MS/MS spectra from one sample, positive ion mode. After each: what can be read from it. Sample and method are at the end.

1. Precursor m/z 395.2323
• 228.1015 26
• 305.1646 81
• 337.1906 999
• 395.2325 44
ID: Composition C24H31N2O3+; not identified further. Class: Ibogan-type alkaloids. Confidence 1.00.
Annotated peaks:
  305.1646 C20H21N2O+ (C4H10O2 lost)
  337.1906 C21H25N2O2+ (C3H6O lost)
  395.2325 C24H31N2O3+ (precursor)

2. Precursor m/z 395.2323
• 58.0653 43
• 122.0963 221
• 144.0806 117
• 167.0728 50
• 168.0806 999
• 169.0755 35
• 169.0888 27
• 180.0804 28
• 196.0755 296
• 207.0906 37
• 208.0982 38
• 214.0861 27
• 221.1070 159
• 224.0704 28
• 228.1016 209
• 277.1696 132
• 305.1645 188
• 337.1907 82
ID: Composition C24H31N2O3+; not identified further. Class: Ibogan-type alkaloids. Confidence 1.00.
Annotated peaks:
  58.0653 C3H8N+
  122.0963 C8H12N+
  144.0806 C10H10N+
  168.0806 C12H10N+
  196.0755 C13H10NO+
  221.1070 C15H13N2+
  228.1016 C14H14NO2+
  277.1696 C19H21N2+
  305.1645 C20H21N2O+ (C4H10O2 lost)
  337.1907 C21H25N2O2+ (C3H6O lost)

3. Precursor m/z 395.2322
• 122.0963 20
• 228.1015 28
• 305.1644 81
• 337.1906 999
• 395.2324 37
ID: Composition C24H31N2O3+; not identified further. Class: Ibogan-type alkaloids. Confidence 1.00.
Annotated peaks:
  305.1644 C20H21N2O+ (C4H10O2 lost)
  337.1906 C21H25N2O2+ (C3H6O lost)
  395.2324 C24H31N2O3+ (precursor)

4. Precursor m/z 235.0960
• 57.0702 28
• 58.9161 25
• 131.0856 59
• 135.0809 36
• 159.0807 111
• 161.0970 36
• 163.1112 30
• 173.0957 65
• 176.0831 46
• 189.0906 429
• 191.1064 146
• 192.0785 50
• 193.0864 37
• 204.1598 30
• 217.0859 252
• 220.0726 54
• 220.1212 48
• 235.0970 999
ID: Likely formula C13H14O4 ([M+H]+, ion C13H15O4+). Confidence 0.95.
Annotated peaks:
  57.0702 C4H9+
  131.0856 C10H11+
  135.0809 C9H11O+
  159.0807 C11H11O+ (C2H4O3 lost)
  161.0970 C11H13O+ (C2H2O3 lost)
  163.1112 C11H15O+ (C2O3 lost)
  173.0957 C12H13O+ (CH2O3 lost)
  176.0831 C11H12O2+•
  189.0906 C12H13O2+ (CH2O2 lost)
  191.1064 C12H15O2+ (CO2 lost)
  192.0785 C11H12O3+•
  193.0864 C11H13O3+ (C2H2O lost)
  217.0859 C13H13O3+ (H2O lost)
  220.0726 C12H12O4+•
  235.0970 C13H15O4+ (precursor)

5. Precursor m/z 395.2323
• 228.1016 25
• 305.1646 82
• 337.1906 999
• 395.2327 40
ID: Composition C24H31N2O3+; not identified further. Class: Ibogan-type alkaloids. Confidence 1.00.
Annotated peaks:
  305.1646 C20H21N2O+ (C4H10O2 lost)
  337.1906 C21H25N2O2+ (C3H6O lost)
  395.2327 C24H31N2O3+ (precursor)

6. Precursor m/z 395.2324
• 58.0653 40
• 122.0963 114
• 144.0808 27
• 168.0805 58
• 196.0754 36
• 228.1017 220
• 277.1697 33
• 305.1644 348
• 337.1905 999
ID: Composition C24H31N2O3+; not identified further. Class: Ibogan-type alkaloids. Confidence 1.00.
Annotated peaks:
  58.0653 C3H8N+
  122.0963 C8H12N+
  168.0805 C12H10N+
  228.1017 C14H14NO2+
  305.1644 C20H21N2O+ (C4H10O2 lost)
  337.1905 C21H25N2O2+ (C3H6O lost)

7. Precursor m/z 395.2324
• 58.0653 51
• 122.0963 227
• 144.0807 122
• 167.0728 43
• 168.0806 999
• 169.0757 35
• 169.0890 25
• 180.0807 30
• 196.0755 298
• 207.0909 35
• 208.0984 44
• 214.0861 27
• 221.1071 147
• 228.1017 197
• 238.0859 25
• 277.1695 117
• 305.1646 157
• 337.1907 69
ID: Composition C24H31N2O3+; not identified further. Class: Ibogan-type alkaloids. Confidence 1.00.
Annotated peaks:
  58.0653 C3H8N+
  122.0963 C8H12N+
  144.0807 C10H10N+
  168.0806 C12H10N+
  196.0755 C13H10NO+
  221.1071 C15H13N2+
  228.1017 C14H14NO2+
  277.1695 C19H21N2+
  305.1646 C20H21N2O+ (C4H10O2 lost)
  337.1907 C21H25N2O2+ (C3H6O lost)

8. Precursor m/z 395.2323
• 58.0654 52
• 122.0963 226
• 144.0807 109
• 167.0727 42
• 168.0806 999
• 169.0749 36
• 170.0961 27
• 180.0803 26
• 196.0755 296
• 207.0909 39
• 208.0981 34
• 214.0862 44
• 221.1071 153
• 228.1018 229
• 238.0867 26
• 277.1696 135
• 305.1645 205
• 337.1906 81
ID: Composition C24H31N2O3+; not identified further. Class: Ibogan-type alkaloids. Confidence 1.00.
Annotated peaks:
  58.0654 C3H8N+
  122.0963 C8H12N+
  144.0807 C10H10N+
  168.0806 C12H10N+
  196.0755 C13H10NO+
  214.0862 C13H12NO2+
  221.1071 C15H13N2+
  228.1018 C14H14NO2+
  277.1696 C19H21N2+
  305.1645 C20H21N2O+ (C4H10O2 lost)
  337.1906 C21H25N2O2+ (C3H6O lost)

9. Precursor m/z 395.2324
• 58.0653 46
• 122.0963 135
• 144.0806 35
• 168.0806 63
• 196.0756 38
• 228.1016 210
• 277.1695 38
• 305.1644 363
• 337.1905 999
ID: Composition C24H31N2O3+; not identified further. Class: Ibogan-type alkaloids. Confidence 1.00.
Annotated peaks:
  58.0653 C3H8N+
  122.0963 C8H12N+
  168.0806 C12H10N+
  228.1016 C14H14NO2+
  305.1644 C20H21N2O+ (C4H10O2 lost)
  337.1905 C21H25N2O2+ (C3H6O lost)

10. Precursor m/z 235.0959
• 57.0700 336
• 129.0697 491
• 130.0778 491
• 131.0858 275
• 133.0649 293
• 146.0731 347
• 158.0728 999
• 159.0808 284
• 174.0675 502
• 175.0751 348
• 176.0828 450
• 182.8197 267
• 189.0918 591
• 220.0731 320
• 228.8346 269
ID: Composition C13H15O4+; not identified further. Confidence 0.98.
Candidates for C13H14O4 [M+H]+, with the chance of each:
  Clearanol C, C=C1OC(=O)c2c(O)cc(OC)c(C)c2C1C (0.07)
  3-[(3,4-dimethoxyphenyl)methyl]-2H-furan-5-one, COc1ccc(CC2=CC(=O)OC2)cc1OC (0.04)
  3-[(3,4-dimethoxyphenyl)methylidene]oxolan-2-one, COc1ccc(C=C2CCOC2=O)cc1OC (0.04)
  6,7-dimethoxy-3-methyl-1H-indene-2-carboxylic acid, COc1ccc2c(c1OC)CC(C(=O)O)=C2C (0.03)
  other (0.82)
Annotated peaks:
  57.0700 C4H9+
  129.0697 C10H9+
  130.0778 C10H10+•
  131.0858 C10H11+
  133.0649 C9H9O+
  146.0731 C10H10O+•
  158.0728 C11H10O+•
  159.0808 C11H11O+ (C2H4O3 lost)
  174.0675 C11H10O2+•
  175.0751 C11H11O2+ (C2H4O2 lost)
  176.0828 C11H12O2+•
  189.0918 C12H13O2+ (CH2O2 lost)
  220.0731 C12H12O4+•

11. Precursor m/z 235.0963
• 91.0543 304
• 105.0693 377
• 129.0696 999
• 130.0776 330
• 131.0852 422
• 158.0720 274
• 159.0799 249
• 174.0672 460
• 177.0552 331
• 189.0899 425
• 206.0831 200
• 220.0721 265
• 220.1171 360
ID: Composition C13H15O4+; not identified further. Confidence 0.99.
Annotated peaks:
  91.0543 C7H7+
  105.0693 C8H9+
  129.0696 C10H9+
  130.0776 C10H10+•
  131.0852 C10H11+
  158.0720 C11H10O+•
  159.0799 C11H11O+ (C2H4O3 lost)
  174.0672 C11H10O2+•
  177.0552 C10H9O3+ (C3H6O lost)
  220.0721 C12H12O4+•

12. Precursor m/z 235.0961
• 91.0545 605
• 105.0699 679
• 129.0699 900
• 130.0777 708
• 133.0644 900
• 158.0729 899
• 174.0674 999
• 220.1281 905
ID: Composition C13H15O4+; not identified further. Confidence 0.95.
Annotated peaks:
  91.0545 C7H7+
  105.0699 C8H9+
  129.0699 C10H9+
  130.0777 C10H10+•
  133.0644 C9H9O+
  158.0729 C11H10O+•
  174.0674 C11H10O2+•

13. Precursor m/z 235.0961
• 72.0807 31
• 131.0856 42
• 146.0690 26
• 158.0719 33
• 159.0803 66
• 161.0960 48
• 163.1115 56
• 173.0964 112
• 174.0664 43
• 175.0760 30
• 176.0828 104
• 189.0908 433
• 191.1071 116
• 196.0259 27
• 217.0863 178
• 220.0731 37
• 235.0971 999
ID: Likely formula C13H14O4 ([M+H]+, ion C13H15O4+). Confidence 0.95.
Annotated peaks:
  131.0856 C10H11+
  159.0803 C11H11O+ (C2H4O3 lost)
  161.0960 C11H13O+ (C2H2O3 lost)
  163.1115 C11H15O+ (C2O3 lost)
  173.0964 C12H13O+ (CH2O3 lost)
  175.0760 C11H11O2+ (C2H4O2 lost)
  176.0828 C11H12O2+•
  189.0908 C12H13O2+ (CH2O2 lost)
  191.1071 C12H15O2+ (CO2 lost)
  217.0863 C13H13O3+ (H2O lost)
  235.0971 C13H15O4+ (precursor)

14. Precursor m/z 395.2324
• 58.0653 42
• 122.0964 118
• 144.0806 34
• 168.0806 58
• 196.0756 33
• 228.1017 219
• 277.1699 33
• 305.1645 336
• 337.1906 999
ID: Composition C24H31N2O3+; not identified further. Class: Ibogan-type alkaloids. Confidence 1.00.
Annotated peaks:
  58.0653 C3H8N+
  122.0964 C8H12N+
  168.0806 C12H10N+
  228.1017 C14H14NO2+
  305.1645 C20H21N2O+ (C4H10O2 lost)
  337.1906 C21H25N2O2+ (C3H6O lost)

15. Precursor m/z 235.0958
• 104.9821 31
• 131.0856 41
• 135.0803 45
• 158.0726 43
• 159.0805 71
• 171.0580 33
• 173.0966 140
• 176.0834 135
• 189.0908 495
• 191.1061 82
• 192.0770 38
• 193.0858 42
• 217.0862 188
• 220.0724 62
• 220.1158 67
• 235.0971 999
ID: Likely formula C13H14O4 ([M+H]+, ion C13H15O4+). Confidence 0.95.
Annotated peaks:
  131.0856 C10H11+
  135.0803 C9H11O+
  159.0805 C11H11O+ (C2H4O3 lost)
  173.0966 C12H13O+ (CH2O3 lost)
  176.0834 C11H12O2+•
  189.0908 C12H13O2+ (CH2O2 lost)
  191.1061 C12H15O2+ (CO2 lost)
  193.0858 C11H13O3+ (C2H2O lost)
  217.0862 C13H13O3+ (H2O lost)
  220.0724 C12H12O4+•
  235.0971 C13H15O4+ (precursor)

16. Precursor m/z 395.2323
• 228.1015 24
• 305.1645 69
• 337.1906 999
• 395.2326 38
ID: Composition C24H31N2O3+; not identified further. Class: Ibogan-type alkaloids. Confidence 1.00.
Annotated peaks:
  305.1645 C20H21N2O+ (C4H10O2 lost)
  337.1906 C21H25N2O2+ (C3H6O lost)
  395.2326 C24H31N2O3+ (precursor)

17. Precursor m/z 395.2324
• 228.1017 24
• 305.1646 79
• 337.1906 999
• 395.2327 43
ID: Composition C24H31N2O3+; not identified further. Class: Ibogan-type alkaloids. Confidence 1.00.
Annotated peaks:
  305.1646 C20H21N2O+ (C4H10O2 lost)
  337.1906 C21H25N2O2+ (C3H6O lost)
  395.2327 C24H31N2O3+ (precursor)

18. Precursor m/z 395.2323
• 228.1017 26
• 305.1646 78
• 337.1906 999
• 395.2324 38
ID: Composition C24H31N2O3+; not identified further. Class: Ibogan-type alkaloids. Confidence 1.00.
Annotated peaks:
  305.1646 C20H21N2O+ (C4H10O2 lost)
  337.1906 C21H25N2O2+ (C3H6O lost)
  395.2324 C24H31N2O3+ (precursor)

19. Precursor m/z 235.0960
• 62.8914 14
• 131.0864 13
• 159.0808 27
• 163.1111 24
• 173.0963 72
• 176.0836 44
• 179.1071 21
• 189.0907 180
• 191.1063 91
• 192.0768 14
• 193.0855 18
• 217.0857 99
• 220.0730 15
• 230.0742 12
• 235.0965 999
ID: Likely formula C13H14O4 ([M+H]+, ion C13H15O4+). Confidence 0.95.
Annotated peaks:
  131.0864 C10H11+
  159.0808 C11H11O+ (C2H4O3 lost)
  163.1111 C11H15O+ (C2O3 lost)
  173.0963 C12H13O+ (CH2O3 lost)
  176.0836 C11H12O2+•
  179.1071 C11H15O2+ (C2O2 lost)
  189.0907 C12H13O2+ (CH2O2 lost)
  191.1063 C12H15O2+ (CO2 lost)
  193.0855 C11H13O3+ (C2H2O lost)
  217.0857 C13H13O3+ (H2O lost)
  235.0965 C13H15O4+ (precursor)

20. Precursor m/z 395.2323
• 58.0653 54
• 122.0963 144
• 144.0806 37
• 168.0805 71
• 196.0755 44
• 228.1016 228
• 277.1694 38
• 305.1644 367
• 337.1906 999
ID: Composition C24H31N2O3+; not identified further. Class: Ibogan-type alkaloids. Confidence 1.00.
Annotated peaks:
  58.0653 C3H8N+
  122.0963 C8H12N+
  168.0805 C12H10N+
  196.0755 C13H10NO+
  228.1016 C14H14NO2+
  305.1644 C20H21N2O+ (C4H10O2 lost)
  337.1906 C21H25N2O2+ (C3H6O lost)

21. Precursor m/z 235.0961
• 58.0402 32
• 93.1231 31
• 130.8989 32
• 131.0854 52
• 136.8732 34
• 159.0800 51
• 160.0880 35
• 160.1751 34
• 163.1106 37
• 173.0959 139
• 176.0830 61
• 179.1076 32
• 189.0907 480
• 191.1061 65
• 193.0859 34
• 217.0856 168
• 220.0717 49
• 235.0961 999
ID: Likely formula C13H14O4 ([M+H]+, ion C13H15O4+). Confidence 0.94.
Annotated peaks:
  131.0854 C10H11+
  159.0800 C11H11O+ (C2H4O3 lost)
  173.0959 C12H13O+ (CH2O3 lost)
  176.0830 C11H12O2+•
  179.1076 C11H15O2+ (C2O2 lost)
  189.0907 C12H13O2+ (CH2O2 lost)
  191.1061 C12H15O2+ (CO2 lost)
  193.0859 C11H13O3+ (C2H2O lost)
  217.0856 C13H13O3+ (H2O lost)
  235.0961 C13H15O4+ (precursor)

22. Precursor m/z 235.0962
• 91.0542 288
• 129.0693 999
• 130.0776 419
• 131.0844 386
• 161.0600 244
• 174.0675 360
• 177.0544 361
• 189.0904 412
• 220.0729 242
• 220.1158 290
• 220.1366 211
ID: Composition C13H15O4+; not identified further. Confidence 0.99.
Annotated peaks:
  91.0542 C7H7+
  129.0693 C10H9+
  130.0776 C10H10+•
  161.0600 C10H9O2+ (C3H6O2 lost)
  174.0675 C11H10O2+•
  177.0544 C10H9O3+ (C3H6O lost)
  189.0904 C12H13O2+ (CH2O2 lost)
  220.0729 C12H12O4+•

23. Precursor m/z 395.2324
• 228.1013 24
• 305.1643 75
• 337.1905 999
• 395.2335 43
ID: Composition C24H31N2O3+; not identified further. Class: Ibogan-type alkaloids. Confidence 1.00.
Annotated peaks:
  305.1643 C20H21N2O+ (C4H10O2 lost)
  337.1905 C21H25N2O2+ (C3H6O lost)
  395.2335 C24H31N2O3+ (precursor)

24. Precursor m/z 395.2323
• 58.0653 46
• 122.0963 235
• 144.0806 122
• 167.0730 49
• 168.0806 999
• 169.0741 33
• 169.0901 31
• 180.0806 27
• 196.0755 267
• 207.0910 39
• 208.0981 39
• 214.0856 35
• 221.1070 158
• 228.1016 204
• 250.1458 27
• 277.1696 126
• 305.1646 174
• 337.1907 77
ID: Composition C24H31N2O3+; not identified further. Class: Ibogan-type alkaloids. Confidence 1.00.
Annotated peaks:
  58.0653 C3H8N+
  122.0963 C8H12N+
  144.0806 C10H10N+
  168.0806 C12H10N+
  196.0755 C13H10NO+
  221.1070 C15H13N2+
  228.1016 C14H14NO2+
  277.1696 C19H21N2+
  305.1646 C20H21N2O+ (C4H10O2 lost)
  337.1907 C21H25N2O2+ (C3H6O lost)

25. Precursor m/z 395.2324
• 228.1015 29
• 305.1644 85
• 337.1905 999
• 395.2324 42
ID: Composition C24H31N2O3+; not identified further. Class: Ibogan-type alkaloids. Confidence 1.00.
Annotated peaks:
  305.1644 C20H21N2O+ (C4H10O2 lost)
  337.1905 C21H25N2O2+ (C3H6O lost)
  395.2324 C24H31N2O3+ (precursor)

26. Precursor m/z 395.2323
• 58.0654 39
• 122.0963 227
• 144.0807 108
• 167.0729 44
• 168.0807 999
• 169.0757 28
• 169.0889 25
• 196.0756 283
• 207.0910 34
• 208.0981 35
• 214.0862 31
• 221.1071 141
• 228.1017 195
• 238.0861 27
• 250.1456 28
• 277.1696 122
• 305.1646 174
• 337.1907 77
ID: Composition C24H31N2O3+; not identified further. Class: Ibogan-type alkaloids. Confidence 1.00.
Annotated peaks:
  122.0963 C8H12N+
  144.0807 C10H10N+
  168.0807 C12H10N+
  196.0756 C13H10NO+
  221.1071 C15H13N2+
  228.1017 C14H14NO2+
  277.1696 C19H21N2+
  305.1646 C20H21N2O+ (C4H10O2 lost)
  337.1907 C21H25N2O2+ (C3H6O lost)

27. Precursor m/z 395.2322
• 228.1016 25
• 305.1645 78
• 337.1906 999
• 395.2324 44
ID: Composition C24H31N2O3+; not identified further. Class: Ibogan-type alkaloids. Confidence 1.00.
Annotated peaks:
  305.1645 C20H21N2O+ (C4H10O2 lost)
  337.1906 C21H25N2O2+ (C3H6O lost)
  395.2324 C24H31N2O3+ (precursor)

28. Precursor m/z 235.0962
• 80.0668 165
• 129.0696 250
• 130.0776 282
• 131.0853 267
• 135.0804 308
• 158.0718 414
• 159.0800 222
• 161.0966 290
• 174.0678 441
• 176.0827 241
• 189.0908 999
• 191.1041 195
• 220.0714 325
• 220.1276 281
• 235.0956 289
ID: Composition C13H15O4+; not identified further. Confidence 0.97.
Candidates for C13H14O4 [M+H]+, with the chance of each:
  Clearanol C, C=C1OC(=O)c2c(O)cc(OC)c(C)c2C1C (0.13)
  Sclerin, Cc1c(C)c(O)c2c(c1C)C(C)C(=O)OC2=O (0.04)
  other (0.83)
Annotated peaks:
  129.0696 C10H9+
  130.0776 C10H10+•
  131.0853 C10H11+
  135.0804 C9H11O+
  158.0718 C11H10O+•
  159.0800 C11H11O+ (C2H4O3 lost)
  161.0966 C11H13O+ (C2H2O3 lost)
  174.0678 C11H10O2+•
  176.0827 C11H12O2+•
  189.0908 C12H13O2+ (CH2O2 lost)
  235.0956 C13H15O4+ (precursor)

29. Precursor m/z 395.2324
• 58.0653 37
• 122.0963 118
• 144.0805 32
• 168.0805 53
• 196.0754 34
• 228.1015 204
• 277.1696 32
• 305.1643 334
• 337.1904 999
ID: Composition C24H31N2O3+; not identified further. Class: Ibogan-type alkaloids. Confidence 1.00.
Annotated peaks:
  122.0963 C8H12N+
  168.0805 C12H10N+
  228.1015 C14H14NO2+
  305.1643 C20H21N2O+ (C4H10O2 lost)
  337.1904 C21H25N2O2+ (C3H6O lost)
